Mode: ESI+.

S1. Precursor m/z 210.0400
53.038 7 = C4H5+
67.018 5 = C4H3O+
68.013 22 = C3H2NO+
80.049 23 = C5H6N+
81.033 21 = C5H5O+
95.013 6 = C5H3O2+
98.060 10
108.044 46 = C6H6NO+
109.028 9 = C6H5O2+
124.039 3
126.055 66 = C6H8NO2+ (loss of C3O3)
136.039 100 = C7H6NO2+ (loss of C2H2O3)
154.050 13 = C7H8NO3+ (loss of C2O2)
164.034 33 = C8H6NO3+ (loss of CH2O2)
Best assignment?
C9H8NO5+; most likely C9H7NO5 as [M+H]+. No structure assigned. Observed at 3.2 min.

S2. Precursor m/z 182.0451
53.038 11 = C4H5+
68.013 16 = C3H2NO+
80.049 51 = C5H6N+
81.033 53 = C5H5O+
98.060 22 = C5H8NO+ (loss of C3O3)
98.955 9
108.044 83 = C6H6NO+ (loss of C2H2O3)
109.028 11 = C6H5O2+ (loss of C2H3NO2)
116.966 14
124.039 17 = C6H6NO2+ (loss of C2H2O2)
126.055 100 = C6H8NO2+ (loss of C2O2)
130.982 19
136.039 38 = C7H6NO2+ (loss of CH2O2)
154.050 12 = C7H8NO3+ (loss of CO)
Identity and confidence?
C8H8NO4+; most likely C8H7NO4 as [M+H]+. No structure assigned. Observed at 3.2 min.
Chance of each structure for C8H7NO4 [M+H]+: O=C1Nc2ccc(O)cc2OC1O, p=23%; other, p=77%

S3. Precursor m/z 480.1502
69.034 51 = C4H5O+
85.028 30 = C4H5O2+
87.044 42 = C4H7O2+
97.029 62 = C5H5O2+
115.039 43 = C5H7O3+
133.050 12 = C5H9O4+
150.076 7 = C5H12NO4+
151.076 100 = C9H11O2+
165.091 18 = C10H13O2+
179.071 14 = C10H11O3+
193.086 24 = C11H13O3+
217.086 5 = C13H13O3+
235.097 8 = C13H15O4+
247.097 10 = C14H15O4+
Identity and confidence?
Tentative composition C22H26NO11+. Observed at 3.3 min.

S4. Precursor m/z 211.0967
67.054 25 = C5H7+
79.054 29 = C6H7+
91.054 82 = C7H7+
95.049 20 = C6H7O+
95.085 34 = C7H11+
105.070 70 = C8H9+
107.085 23 = C8H11+
109.065 31 = C7H9O+
119.049 24 = C8H7O+ (loss of C3H8O3)
119.085 77 = C9H11+ (loss of C2H4O4)
123.080 100 = C8H11O+ (loss of C3H4O3)
133.065 22 = C9H9O+ (loss of C2H6O3)
135.080 49 = C9H11O+ (loss of C2H4O3)
151.075 23 = C9H11O2+ (loss of C2H4O2)
Annotation?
Ion formula C11H15O4+; adduct and structure open. Observed at 3.3 min.

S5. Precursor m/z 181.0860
65.038 6 = C5H5+
91.054 100 = C7H7+ (loss of C3H6O3)
92.062 5
93.070 28 = C7H9+ (loss of C3H4O3)
95.049 45 = C6H7O+ (loss of C4H6O2)
103.054 33 = C8H7+ (loss of C2H6O3)
119.049 9 = C8H7O+ (loss of C2H6O2)
120.057 12
121.065 27 = C8H9O+ (loss of C2H4O2)
123.044 6 = C7H7O2+ (loss of C3H6O)
133.028 8
147.044 5
151.039 6 = C8H7O3+ (loss of C2H6)
166.063 7
Best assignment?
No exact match. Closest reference: (3,5-dimethoxyphenyl)methan-1-ol, COc1cc(CO)cc(OC)c1 ([M+H-H2O]+ 151.0754), shifted by +30.0106 (+CH2O). Ion formula C10H13O3+. Treat the relationship as a lead only. Observed at 3.3 min.

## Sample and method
Species: Piper
Mass spectrometer: Orbitrap ID-X
Preparation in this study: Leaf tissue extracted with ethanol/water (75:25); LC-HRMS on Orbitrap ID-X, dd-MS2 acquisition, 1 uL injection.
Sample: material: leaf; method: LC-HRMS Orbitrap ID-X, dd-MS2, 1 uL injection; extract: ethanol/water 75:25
Study: Piper Plants LC-HRMS Screening
Keywords: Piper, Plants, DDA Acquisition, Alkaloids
